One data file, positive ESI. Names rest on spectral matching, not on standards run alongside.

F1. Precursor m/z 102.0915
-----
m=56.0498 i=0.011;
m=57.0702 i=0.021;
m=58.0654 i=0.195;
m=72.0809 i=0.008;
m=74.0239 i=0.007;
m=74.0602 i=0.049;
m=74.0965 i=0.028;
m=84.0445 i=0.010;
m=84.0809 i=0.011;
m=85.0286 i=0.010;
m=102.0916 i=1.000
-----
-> Composition C5H12NO+; not identified further. Estimated probability 1.00. It comes off at 49 s.
Fragment ions: 56.0498: C3H6N+; 57.0702: C4H9+; 58.0654: C3H8N+; 72.0809: C4H10N+; 74.0602: C3H8NO+; 74.0965: C4H12N+; 84.0809: C5H10N+; 102.0916: C5H12NO+ (precursor)

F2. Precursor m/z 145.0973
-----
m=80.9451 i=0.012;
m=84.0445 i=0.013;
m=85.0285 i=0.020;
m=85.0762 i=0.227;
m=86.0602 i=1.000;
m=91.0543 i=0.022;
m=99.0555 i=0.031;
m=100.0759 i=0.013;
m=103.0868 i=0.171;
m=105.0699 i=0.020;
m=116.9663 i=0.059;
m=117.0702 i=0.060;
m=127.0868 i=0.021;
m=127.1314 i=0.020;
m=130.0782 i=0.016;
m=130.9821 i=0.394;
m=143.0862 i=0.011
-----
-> Ion C6H13N2O2+, likely [M+H]+ of C6H12N2O2; structure open. Class: Carboxylic acids and derivatives. Estimated probability 0.97. It comes off at 145 s.
Possible structures for C6H12N2O2 [M+H]+ (probability): N,N'-Diacetylethylenediamine, CC(=O)NCCNC(C)=O 49%; none of these 51%
Fragment ions: 85.0762: C4H9N2+; 86.0602: C4H8NO+; 103.0868: C4H11N2O+

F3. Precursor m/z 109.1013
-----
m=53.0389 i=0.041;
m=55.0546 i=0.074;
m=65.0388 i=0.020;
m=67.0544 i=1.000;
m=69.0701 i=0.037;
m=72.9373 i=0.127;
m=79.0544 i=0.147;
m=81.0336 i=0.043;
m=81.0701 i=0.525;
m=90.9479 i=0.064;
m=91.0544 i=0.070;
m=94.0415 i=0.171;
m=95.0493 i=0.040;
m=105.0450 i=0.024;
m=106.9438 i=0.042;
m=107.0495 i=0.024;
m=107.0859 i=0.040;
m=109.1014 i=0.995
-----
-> Composition C8H13+; not identified further. Estimated probability 1.00. It comes off at 81 s.
Fragment ions: 53.0389: C4H5+; 55.0546: C4H7+; 67.0544: C5H7+; 79.0544: C6H7+; 81.0701: C6H9+; 109.1014: C8H13+ (precursor)

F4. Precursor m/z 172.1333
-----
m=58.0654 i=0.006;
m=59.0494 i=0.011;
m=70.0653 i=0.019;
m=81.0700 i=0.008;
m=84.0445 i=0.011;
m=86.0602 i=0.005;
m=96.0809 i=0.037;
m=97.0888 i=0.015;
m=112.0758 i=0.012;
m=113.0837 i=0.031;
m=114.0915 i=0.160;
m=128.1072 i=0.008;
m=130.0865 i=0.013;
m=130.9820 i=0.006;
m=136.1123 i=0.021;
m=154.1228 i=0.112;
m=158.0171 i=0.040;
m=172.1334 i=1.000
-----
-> Composition C9H18NO2+; not identified further. Estimated probability 0.99. It comes off at 130 s.
Fragment ions: 59.0494: C3H7O+; 70.0653: C4H8N+; 81.0700: C6H9+; 84.0445: C4H6NO+; 96.0809: C6H10N+; 112.0758: C6H10NO+; 114.0915: C6H12NO+; 128.1072: C7H14NO+; 130.0865: C6H12NO2+; 136.1123: C9H14N+; 154.1228: C9H16NO+; 172.1334: C9H18NO2+ (precursor)

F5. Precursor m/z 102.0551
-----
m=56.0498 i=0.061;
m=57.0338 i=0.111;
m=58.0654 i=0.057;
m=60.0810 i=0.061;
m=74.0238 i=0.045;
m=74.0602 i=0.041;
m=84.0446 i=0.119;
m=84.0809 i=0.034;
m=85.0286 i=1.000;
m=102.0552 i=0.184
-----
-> Composition C4H8NO2+; not identified further. Estimated probability 1.00. It comes off at 147 s.
Fragment ions: 56.0498: C3H6N+; 57.0338: C3H5O+; 58.0654: C3H8N+; 74.0238: C2H4NO2+; 74.0602: C3H8NO+; 84.0446: C4H6NO+; 85.0286: C4H5O2+; 102.0552: C4H8NO2+ (precursor)

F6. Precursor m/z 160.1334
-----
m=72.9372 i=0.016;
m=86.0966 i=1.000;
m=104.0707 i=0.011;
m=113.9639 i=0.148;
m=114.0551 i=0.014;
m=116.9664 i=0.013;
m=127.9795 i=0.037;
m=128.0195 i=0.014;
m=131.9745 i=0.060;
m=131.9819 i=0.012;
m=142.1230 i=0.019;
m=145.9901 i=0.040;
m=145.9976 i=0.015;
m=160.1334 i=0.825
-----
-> Composition C8H18NO2+; not identified further. Estimated probability 0.97. It comes off at 147 s.
Fragment ions: 86.0966: C5H12N+; 160.1334: C8H18NO2+ (precursor)

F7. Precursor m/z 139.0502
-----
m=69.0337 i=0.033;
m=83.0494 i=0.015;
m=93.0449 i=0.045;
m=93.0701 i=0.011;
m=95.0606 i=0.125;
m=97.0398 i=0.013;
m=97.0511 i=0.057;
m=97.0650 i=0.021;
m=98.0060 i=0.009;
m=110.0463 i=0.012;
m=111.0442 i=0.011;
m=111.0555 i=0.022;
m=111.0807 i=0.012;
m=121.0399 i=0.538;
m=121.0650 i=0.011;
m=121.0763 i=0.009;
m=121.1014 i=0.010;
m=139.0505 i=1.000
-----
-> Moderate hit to Urocanic acid, O=C(O)C=Cc1cnc[nH]1; C6H6N2O2 as [M+H]+. The formula is firmer than the structure. Compound class: Azoles. It comes off at 134 s.
Fragment ions: 93.0449: C5H5N2+; 95.0606: C5H7N2+; 97.0398: C4H5N2O+; 121.0399: C6H5N2O+; 139.0505: C6H7N2O2+ (precursor)

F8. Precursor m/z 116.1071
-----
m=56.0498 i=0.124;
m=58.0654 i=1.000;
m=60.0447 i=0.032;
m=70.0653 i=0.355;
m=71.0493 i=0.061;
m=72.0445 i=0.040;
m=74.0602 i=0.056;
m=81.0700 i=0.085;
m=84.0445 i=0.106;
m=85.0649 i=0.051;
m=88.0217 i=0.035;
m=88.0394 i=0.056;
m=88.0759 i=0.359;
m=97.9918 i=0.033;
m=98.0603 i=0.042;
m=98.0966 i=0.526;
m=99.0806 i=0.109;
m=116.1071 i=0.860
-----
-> Composition C6H14NO+; not identified further. Estimated probability 1.00. It comes off at 133 s.
Fragment ions: 56.0498: C3H6N+; 58.0654: C3H8N+; 70.0653: C4H8N+; 71.0493: C4H7O+; 72.0445: C3H6NO+; 74.0602: C3H8NO+; 81.0700: C6H9+; 85.0649: C5H9O+; 88.0759: C4H10NO+; 98.0966: C6H12N+; 99.0806: C6H11O+; 116.1071: C6H14NO+ (precursor)

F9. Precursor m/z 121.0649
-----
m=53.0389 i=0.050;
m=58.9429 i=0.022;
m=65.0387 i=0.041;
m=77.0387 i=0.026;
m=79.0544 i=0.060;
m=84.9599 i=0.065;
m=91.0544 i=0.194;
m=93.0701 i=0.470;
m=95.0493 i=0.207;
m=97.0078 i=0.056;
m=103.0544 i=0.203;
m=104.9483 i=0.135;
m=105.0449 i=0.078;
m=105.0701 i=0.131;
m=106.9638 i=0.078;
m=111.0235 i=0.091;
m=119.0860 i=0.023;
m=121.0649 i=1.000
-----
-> Composition C8H9O+; not identified further. Estimated probability 1.00. It comes off at 85 s.
Fragment ions: 53.0389: C4H5+; 65.0387: C5H5+; 77.0387: C6H5+; 79.0544: C6H7+; 91.0544: C7H7+; 93.0701: C7H9+; 95.0493: C6H7O+; 103.0544: C8H7+; 121.0649: C8H9O+ (precursor)

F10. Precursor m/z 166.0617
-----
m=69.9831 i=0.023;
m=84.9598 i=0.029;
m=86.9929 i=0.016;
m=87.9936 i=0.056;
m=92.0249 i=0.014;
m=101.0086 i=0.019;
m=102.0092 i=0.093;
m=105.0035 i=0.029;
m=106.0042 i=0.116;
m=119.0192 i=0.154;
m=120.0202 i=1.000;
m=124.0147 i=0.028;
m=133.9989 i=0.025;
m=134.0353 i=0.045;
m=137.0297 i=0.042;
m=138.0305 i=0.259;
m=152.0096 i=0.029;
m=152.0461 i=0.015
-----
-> Ion C7H8N3O2+, likely [M+H]+ of C7H7N3O2; structure open. Estimated probability 0.91. It comes off at 106 s.
Fragment ions: 106.0042: C4N3O+; 134.0353: C6H4N3O+; 138.0305: C5H4N3O2+

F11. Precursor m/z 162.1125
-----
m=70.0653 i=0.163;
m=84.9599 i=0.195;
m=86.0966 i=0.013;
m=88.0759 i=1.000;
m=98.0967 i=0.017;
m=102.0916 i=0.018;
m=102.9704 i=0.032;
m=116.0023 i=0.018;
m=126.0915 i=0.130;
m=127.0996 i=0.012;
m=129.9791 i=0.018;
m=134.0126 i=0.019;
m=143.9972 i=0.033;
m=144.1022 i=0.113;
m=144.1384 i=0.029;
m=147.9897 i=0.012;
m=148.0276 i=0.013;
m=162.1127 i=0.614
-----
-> Composition C7H16NO3+; not identified further. Class: Carboxylic acids and derivatives. Estimated probability 1.00. It comes off at 132 s.
Fragment ions: 70.0653: C4H8N+; 88.0759: C4H10NO+; 126.0915: C7H12NO+; 144.1022: C7H14NO2+; 162.1127: C7H16NO3+ (precursor)

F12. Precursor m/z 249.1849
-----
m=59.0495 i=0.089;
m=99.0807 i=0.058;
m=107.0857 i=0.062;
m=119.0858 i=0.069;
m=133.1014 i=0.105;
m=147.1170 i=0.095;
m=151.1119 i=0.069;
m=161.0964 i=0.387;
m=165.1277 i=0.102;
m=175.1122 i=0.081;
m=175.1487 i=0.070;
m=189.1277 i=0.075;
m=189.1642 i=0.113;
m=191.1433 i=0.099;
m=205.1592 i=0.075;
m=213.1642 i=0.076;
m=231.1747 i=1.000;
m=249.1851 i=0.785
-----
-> Ion C16H25O2+, likely [M+H]+ of C16H24O2; structure open. Estimated probability 0.80. It comes off at 44 s.
Fragment ions: 59.0495: C3H7O+; 99.0807: C6H11O+; 107.0857: C8H11+; 119.0858: C9H11+; 133.1014: C10H13+; 147.1170: C11H15+; 151.1119: C10H15O+; 161.0964: C11H13O+; 165.1277: C11H17O+; 175.1122: C12H15O+; 175.1487: C13H19+; 189.1277: C13H17O+; 189.1642: C14H21+; 191.1433: C13H19O+; 205.1592: C14H21O+; 213.1642: C16H21+; 231.1747: C16H23O+; 249.1851: C16H25O2+ (precursor)

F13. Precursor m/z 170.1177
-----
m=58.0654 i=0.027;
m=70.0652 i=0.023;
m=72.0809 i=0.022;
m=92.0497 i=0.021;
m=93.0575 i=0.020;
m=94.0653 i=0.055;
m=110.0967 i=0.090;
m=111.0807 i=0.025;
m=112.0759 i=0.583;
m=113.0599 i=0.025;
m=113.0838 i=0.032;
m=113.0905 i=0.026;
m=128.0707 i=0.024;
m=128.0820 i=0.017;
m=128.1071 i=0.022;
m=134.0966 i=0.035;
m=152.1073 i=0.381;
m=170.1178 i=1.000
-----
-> Ion C9H16NO2+, likely [M+H]+ of C9H15NO2; structure open. Estimated probability 0.85. It comes off at 140 s.
Fragment ions: 58.0654: C3H8N+; 94.0653: C6H8N+; 110.0967: C7H12N+; 111.0807: C7H11O+; 112.0759: C6H10NO+; 113.0599: C6H9O2+; 128.0707: C6H10NO2+; 134.0966: C9H12N+; 152.1073: C9H14NO+; 170.1178: C9H16NO2+ (precursor)

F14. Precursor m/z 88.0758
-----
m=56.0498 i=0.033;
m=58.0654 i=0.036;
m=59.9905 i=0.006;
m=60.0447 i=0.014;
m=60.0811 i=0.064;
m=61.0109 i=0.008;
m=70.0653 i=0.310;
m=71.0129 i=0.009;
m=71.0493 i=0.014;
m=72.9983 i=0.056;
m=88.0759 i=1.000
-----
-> Ion C4H10NO+, likely [M+H]+ of C4H9NO; structure open. Estimated probability 0.92. It comes off at 66 s.
Possible structures for C4H9NO [M+H]+ (probability): 3-iminobutan-2-ol, CC(=N)C(C)O 6%; 4-iminobutan-2-ol, CC(O)CC=N 6%; 4-iminobutan-1-ol, N=CCCCO 5%; none of these 83%
Fragment ions: 56.0498: C3H6N+; 58.0654: C3H8N+; 60.0447: C2H6NO+; 60.0811: C3H10N+; 70.0653: C4H8N+; 71.0493: C4H7O+; 88.0759: C4H10NO+ (precursor)

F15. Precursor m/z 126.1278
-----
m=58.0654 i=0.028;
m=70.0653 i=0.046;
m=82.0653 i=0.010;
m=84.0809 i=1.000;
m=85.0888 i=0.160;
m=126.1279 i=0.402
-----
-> Composition C8H16N+; not identified further. Class: Organonitrogen compounds. Estimated probability 1.00. It comes off at 137 s.
Possible structures for C8H16N [M]+ (probability): dimethyl-bis(prop-2-enyl)azanium, C=CC[N+](C)(C)CC=C 40%; none of these 60%
Fragment ions: 70.0653: C4H8N+; 84.0809: C5H10N+; 126.1279: C8H16N+ (precursor)

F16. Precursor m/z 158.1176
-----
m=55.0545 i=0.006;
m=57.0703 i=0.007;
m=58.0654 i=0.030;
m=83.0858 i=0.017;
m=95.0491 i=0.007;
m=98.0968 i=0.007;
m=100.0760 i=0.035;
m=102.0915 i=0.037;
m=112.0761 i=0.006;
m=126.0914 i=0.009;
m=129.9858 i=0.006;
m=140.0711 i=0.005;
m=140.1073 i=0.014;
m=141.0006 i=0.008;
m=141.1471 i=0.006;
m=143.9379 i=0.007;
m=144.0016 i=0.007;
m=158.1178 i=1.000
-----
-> Composition C8H16NO2+; not identified further. Estimated probability 0.99. It comes off at 120 s.
Fragment ions: 55.0545: C4H7+; 57.0703: C4H9+; 58.0654: C3H8N+; 83.0858: C6H11+; 95.0491: C6H7O+; 98.0968: C6H12N+; 100.0760: C5H10NO+; 102.0915: C5H12NO+; 112.0761: C6H10NO+; 126.0914: C7H12NO+; 140.1073: C8H14NO+; 158.1178: C8H16NO2+ (precursor)

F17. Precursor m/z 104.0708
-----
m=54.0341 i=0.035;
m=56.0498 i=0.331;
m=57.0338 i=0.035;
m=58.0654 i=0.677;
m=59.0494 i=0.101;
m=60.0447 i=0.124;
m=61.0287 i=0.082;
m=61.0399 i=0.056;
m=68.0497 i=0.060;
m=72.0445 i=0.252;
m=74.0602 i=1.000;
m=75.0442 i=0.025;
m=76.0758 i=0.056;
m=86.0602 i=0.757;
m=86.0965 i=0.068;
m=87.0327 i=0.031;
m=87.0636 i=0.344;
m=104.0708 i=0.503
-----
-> Ion C4H10NO2+, likely [M+H]+ of C4H9NO2; structure open. Estimated probability 0.97. It comes off at 149 s.
Possible structures for C4H9NO2 [M+H]+ (probability): [3-(hydroxymethyl)aziridin-2-yl]methanol, OCC1NC1CO 7%; 2-(2-hydroxyethylamino)acetaldehyde, O=CCNCCO 5%; none of these 88%
Fragment ions: 56.0498: C3H6N+; 58.0654: C3H8N+; 59.0494: C3H7O+; 60.0447: C2H6NO+; 61.0287: C2H5O2+; 68.0497: C4H6N+; 72.0445: C3H6NO+; 74.0602: C3H8NO+; 76.0758: C3H10NO+; 86.0602: C4H8NO+; 104.0708: C4H10NO2+ (precursor)

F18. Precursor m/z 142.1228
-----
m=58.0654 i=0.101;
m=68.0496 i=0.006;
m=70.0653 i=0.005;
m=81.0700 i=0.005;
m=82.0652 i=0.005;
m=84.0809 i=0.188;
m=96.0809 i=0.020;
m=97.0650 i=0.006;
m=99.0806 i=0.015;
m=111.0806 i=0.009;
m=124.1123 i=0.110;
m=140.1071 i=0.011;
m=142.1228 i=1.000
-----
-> Composition C8H16NO+; not identified further. Estimated probability 1.00. It comes off at 131 s.
Fragment ions: 58.0654: C3H8N+; 84.0809: C5H10N+; 96.0809: C6H10N+; 99.0806: C6H11O+; 111.0806: C7H11O+; 124.1123: C8H14N+; 142.1228: C8H16NO+ (precursor)

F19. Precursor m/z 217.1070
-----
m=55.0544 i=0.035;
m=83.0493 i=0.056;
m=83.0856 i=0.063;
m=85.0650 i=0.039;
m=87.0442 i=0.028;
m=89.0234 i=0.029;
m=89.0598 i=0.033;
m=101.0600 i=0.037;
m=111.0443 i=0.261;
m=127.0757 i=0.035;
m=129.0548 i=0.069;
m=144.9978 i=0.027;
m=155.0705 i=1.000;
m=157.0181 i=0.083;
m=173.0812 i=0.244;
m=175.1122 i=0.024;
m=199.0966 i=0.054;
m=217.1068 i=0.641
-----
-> Composition C10H17O5+; not identified further. Estimated probability 0.95. It comes off at 61 s.
Fragment ions: 83.0493: C5H7O+; 83.0856: C6H11+; 111.0443: C6H7O2+; 129.0548: C6H9O3+; 155.0705: C8H11O3+; 173.0812: C8H13O4+; 199.0966: C10H15O4+; 217.1068: C10H17O5+ (precursor)

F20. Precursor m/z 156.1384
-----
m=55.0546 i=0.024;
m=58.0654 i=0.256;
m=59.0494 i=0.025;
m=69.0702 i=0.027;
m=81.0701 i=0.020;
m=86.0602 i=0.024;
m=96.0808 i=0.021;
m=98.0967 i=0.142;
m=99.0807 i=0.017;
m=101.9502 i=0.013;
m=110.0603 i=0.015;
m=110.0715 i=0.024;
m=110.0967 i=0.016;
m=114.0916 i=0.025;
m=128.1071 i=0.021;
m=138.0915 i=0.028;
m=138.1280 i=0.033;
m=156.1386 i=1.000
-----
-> Composition C9H18NO+; not identified further. Possibly formed in the source. Estimated probability 1.00. It comes off at 128 s.
Fragment ions: 55.0546: C4H7+; 58.0654: C3H8N+; 59.0494: C3H7O+; 69.0702: C5H9+; 81.0701: C6H9+; 86.0602: C4H8NO+; 96.0808: C6H10N+; 98.0967: C6H12N+; 99.0807: C6H11O+; 110.0967: C7H12N+; 114.0916: C6H12NO+; 128.1071: C7H14NO+; 138.1280: C9H16N+; 156.1386: C9H18NO+ (precursor)

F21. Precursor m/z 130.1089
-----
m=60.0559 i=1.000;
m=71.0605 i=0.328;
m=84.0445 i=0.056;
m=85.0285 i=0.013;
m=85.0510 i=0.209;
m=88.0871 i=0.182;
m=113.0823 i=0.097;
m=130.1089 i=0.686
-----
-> Ion C4H12N5+, likely [M+H]+ of C4H11N5; structure open. Class: Organonitrogen compounds. Estimated probability 0.97. It comes off at 117 s.
Fragment ions: 71.0605: C3H7N2+; 88.0871: C3H10N3+; 113.0823: C4H9N4+; 130.1089: C4H12N5+ (precursor)

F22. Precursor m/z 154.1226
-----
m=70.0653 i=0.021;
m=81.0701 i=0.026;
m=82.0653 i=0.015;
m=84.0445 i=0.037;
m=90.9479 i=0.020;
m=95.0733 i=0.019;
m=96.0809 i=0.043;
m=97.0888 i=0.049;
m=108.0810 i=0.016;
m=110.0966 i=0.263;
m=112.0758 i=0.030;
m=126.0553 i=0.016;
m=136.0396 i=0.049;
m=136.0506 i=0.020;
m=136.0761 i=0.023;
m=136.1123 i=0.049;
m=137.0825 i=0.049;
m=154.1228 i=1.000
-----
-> Composition C9H16NO+; not identified further. Estimated probability 0.97. It comes off at 135 s.
Fragment ions: 70.0653: C4H8N+; 81.0701: C6H9+; 82.0653: C5H8N+; 84.0445: C4H6NO+; 96.0809: C6H10N+; 108.0810: C7H10N+; 110.0966: C7H12N+; 112.0758: C6H10NO+; 136.1123: C9H14N+; 154.1228: C9H16NO+ (precursor)

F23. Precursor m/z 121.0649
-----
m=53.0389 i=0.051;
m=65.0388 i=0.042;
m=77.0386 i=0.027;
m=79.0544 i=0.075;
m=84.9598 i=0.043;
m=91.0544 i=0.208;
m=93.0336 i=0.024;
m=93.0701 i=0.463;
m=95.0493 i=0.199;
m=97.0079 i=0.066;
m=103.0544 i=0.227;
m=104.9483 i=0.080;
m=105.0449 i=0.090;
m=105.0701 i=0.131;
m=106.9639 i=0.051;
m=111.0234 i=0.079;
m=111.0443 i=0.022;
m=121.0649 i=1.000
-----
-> Composition C8H9O+; not identified further. Estimated probability 1.00. It comes off at 55 s.
Fragment ions: 53.0389: C4H5+; 65.0388: C5H5+; 77.0386: C6H5+; 79.0544: C6H7+; 91.0544: C7H7+; 93.0336: C6H5O+; 93.0701: C7H9+; 95.0493: C6H7O+; 103.0544: C8H7+; 121.0649: C8H9O+ (precursor)

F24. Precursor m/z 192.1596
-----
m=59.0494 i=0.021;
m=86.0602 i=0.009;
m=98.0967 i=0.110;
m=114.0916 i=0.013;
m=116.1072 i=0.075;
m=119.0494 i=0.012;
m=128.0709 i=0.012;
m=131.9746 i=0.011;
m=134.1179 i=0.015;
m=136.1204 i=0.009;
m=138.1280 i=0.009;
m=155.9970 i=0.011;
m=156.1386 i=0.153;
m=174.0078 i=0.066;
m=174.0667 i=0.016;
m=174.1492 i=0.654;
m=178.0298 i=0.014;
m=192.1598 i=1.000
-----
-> Triisopropanolamine, C9H21NO3, [M+H]+, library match (level 2). SMILES CC(O)CN(CC(C)O)CC(C)O. It comes off at 141 s.
Fragment ions: 59.0494: C3H7O+; 98.0967: C6H12N+; 114.0916: C6H12NO+; 116.1072: C6H14NO+; 138.1280: C9H16N+; 156.1386: C9H18NO+; 174.1492: C9H20NO2+; 192.1598: C9H22NO3+ (precursor)

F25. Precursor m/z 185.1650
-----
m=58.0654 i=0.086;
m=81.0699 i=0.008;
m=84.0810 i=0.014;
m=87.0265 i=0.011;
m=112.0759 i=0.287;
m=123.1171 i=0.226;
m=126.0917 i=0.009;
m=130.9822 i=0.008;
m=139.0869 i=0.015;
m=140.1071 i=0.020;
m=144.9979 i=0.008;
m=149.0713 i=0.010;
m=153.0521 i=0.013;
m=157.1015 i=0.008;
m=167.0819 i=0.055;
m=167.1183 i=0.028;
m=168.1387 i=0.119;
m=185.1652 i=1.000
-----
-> Composition C10H21N2O+; not identified further. Estimated probability 1.00. It comes off at 148 s.
Fragment ions: 58.0654: C3H8N+; 84.0810: C5H10N+; 112.0759: C6H10NO+; 123.1171: C9H15+; 140.1071: C8H14NO+; 168.1387: C10H18NO+; 185.1652: C10H21N2O+ (precursor)

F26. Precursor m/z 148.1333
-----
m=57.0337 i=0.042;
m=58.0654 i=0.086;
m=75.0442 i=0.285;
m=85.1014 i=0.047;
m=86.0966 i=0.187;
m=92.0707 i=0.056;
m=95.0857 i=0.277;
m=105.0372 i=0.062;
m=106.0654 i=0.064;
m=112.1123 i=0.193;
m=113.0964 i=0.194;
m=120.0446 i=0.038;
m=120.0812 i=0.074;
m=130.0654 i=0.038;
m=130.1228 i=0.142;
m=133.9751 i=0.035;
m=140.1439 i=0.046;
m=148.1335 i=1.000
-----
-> Composition C7H18NO2+; not identified further. Estimated probability 0.99. It comes off at 136 s.
Fragment ions: 57.0337: C3H5O+; 58.0654: C3H8N+; 75.0442: C3H7O2+; 85.1014: C6H13+; 86.0966: C5H12N+; 92.0707: C3H10NO2+; 95.0857: C7H11+; 112.1123: C7H14N+; 113.0964: C7H13O+; 130.1228: C7H16NO+; 148.1335: C7H18NO2+ (precursor)

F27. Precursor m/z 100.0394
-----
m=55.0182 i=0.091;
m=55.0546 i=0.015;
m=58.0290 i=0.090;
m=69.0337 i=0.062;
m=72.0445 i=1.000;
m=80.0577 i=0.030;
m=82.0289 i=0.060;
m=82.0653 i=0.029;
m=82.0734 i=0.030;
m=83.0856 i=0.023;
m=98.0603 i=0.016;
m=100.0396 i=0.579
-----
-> Composition C4H6NO2+; not identified further. Estimated probability 1.00. It comes off at 137 s.
Fragment ions: 55.0182: C3H3O+; 58.0290: C2H4NO+; 72.0445: C3H6NO+; 82.0289: C4H4NO+; 100.0396: C4H6NO2+ (precursor)

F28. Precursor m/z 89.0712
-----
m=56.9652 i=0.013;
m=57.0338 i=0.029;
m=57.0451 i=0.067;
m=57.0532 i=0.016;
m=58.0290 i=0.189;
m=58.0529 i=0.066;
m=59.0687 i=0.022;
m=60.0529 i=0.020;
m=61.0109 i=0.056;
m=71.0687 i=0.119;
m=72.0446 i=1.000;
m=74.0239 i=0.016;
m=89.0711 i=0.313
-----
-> Composition C3H9N2O+; not identified further. Estimated probability 1.00. It comes off at 148 s.
Fragment ions: 57.0451: C2H5N2+; 58.0290: C2H4NO+; 72.0446: C3H6NO+; 89.0711: C3H9N2O+ (precursor)

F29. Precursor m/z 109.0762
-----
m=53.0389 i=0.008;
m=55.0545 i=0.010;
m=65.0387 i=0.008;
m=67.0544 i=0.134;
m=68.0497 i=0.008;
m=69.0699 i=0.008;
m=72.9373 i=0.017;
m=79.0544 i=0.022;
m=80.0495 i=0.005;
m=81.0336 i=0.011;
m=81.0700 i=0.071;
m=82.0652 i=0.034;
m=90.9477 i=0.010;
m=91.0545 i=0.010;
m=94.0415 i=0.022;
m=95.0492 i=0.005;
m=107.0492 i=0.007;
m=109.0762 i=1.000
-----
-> Composition C6H9N2+; not identified further. Class: Diazines. Estimated probability 1.00. It comes off at 142 s.
Fragment ions: 53.0389: C4H5+; 55.0545: C4H7+; 65.0387: C5H5+; 67.0544: C5H7+; 68.0497: C4H6N+; 69.0699: C5H9+; 80.0495: C5H6N+; 82.0652: C5H8N+; 109.0762: C6H9N2+ (precursor)

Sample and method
MS platform: Q Exactive HF
Study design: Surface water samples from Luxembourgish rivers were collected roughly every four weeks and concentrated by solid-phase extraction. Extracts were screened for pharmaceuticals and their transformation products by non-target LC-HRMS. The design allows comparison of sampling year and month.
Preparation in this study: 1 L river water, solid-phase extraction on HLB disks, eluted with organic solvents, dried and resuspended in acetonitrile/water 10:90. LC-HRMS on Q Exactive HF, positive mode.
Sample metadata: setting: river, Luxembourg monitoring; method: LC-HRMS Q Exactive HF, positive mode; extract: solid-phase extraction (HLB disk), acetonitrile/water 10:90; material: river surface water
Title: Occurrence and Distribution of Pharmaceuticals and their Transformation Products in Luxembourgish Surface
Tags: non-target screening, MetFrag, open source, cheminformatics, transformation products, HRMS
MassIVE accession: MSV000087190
